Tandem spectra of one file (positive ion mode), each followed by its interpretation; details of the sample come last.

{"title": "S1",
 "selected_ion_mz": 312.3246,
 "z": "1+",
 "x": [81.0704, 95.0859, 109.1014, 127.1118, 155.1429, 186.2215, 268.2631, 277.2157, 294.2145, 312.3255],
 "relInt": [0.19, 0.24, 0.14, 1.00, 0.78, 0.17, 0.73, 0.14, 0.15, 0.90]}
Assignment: Composition C20H42NO+; not identified further. Estimated probability 0.99. tR 303 s.
Peak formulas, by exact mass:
81.0704: C6H9+
95.0859: C7H11+
109.1014: C8H13+
127.1118: C8H15O+
155.1429: C10H19O+
186.2215: C12H28N+
268.2631: C17H34NO+
312.3255: C20H42NO+ (precursor)

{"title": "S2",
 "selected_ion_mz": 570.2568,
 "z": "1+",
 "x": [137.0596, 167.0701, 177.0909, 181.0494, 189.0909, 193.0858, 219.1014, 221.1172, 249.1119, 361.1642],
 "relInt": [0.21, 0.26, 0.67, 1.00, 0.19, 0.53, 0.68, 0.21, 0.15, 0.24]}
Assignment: Ion C27H40NO12+, likely [M+NH4]+ of C27H36O12; structure open. Estimated probability 0.94. tR 155 s.
Peak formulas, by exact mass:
137.0596: C8H9O2+
167.0701: C9H11O3+
177.0909: C11H13O2+
181.0494: C9H9O4+
189.0909: C12H13O2+
193.0858: C11H13O3+
219.1014: C13H15O3+
221.1172: C13H17O3+
249.1119: C14H17O4+
361.1642: C20H25O6+

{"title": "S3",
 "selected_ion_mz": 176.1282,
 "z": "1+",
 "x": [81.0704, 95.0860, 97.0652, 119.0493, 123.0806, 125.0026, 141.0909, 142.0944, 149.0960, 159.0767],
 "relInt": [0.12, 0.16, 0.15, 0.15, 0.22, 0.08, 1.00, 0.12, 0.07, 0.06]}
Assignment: Ion C8H18NO3+, likely [M+NH4]+ of C8H14O3; structure open. Estimated probability 0.92. tR 87 s.
Peak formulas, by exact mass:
81.0704: C6H9+
95.0860: C7H11+
97.0652: C6H9O+
141.0909: C8H13O2+
Chance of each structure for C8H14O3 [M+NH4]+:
5% 5-ethyl-5-[(1R)-1-hydroxyethyl]oxolan-2-one, CCC1(C(C)O)CCC(=O)O1
5% 4-ethyl-5-oxohexanoic acid, CCC(CCC(=O)O)C(C)=O
4% 6-(1-hydroxyethyl)-5-methyloxan-2-one, CC(O)C1OC(=O)CCC1C
86% not listed

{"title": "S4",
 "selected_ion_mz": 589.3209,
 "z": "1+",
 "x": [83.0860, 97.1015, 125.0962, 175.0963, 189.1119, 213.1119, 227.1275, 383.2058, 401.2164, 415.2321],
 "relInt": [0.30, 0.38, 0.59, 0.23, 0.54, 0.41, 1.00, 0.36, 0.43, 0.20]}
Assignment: Composition C29H49O12+; not identified further. Estimated probability 1.00. tR 286 s.
Peak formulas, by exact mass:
83.0860: C6H11+
97.1015: C7H13+
175.0963: C8H15O4+
189.1119: C9H17O4+
213.1119: C11H17O4+
227.1275: C12H19O4+
383.2058: C20H31O7+
401.2164: C20H33O8+
415.2321: C21H35O8+

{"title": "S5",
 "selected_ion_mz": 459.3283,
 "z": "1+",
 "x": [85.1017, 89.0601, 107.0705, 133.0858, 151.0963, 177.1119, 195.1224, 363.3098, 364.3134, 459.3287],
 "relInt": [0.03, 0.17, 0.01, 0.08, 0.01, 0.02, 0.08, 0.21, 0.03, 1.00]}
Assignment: Ion C23H48NaO7+, likely [M+Na]+ of C23H48O7; structure open. Another ion of the same compound would help confirm this. Estimated probability 0.92. tR 324 s.
Peak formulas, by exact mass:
85.1017: C6H13+
89.0601: C4H9O2+
107.0705: C4H11O3+
133.0858: C6H13O3+
151.0963: C6H15O4+
177.1119: C8H17O4+
195.1224: C8H19O5+
363.3098: C20H43O5+
459.3287: C23H48NaO7+ (precursor)

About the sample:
Listed for the study as a whole: Homo sapiens, environmental samples
Mass spectrometer: Orbitrap (Q-Exactive)
Preparation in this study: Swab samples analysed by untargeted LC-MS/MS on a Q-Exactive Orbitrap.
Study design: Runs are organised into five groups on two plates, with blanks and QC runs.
Material: swab
MassIVE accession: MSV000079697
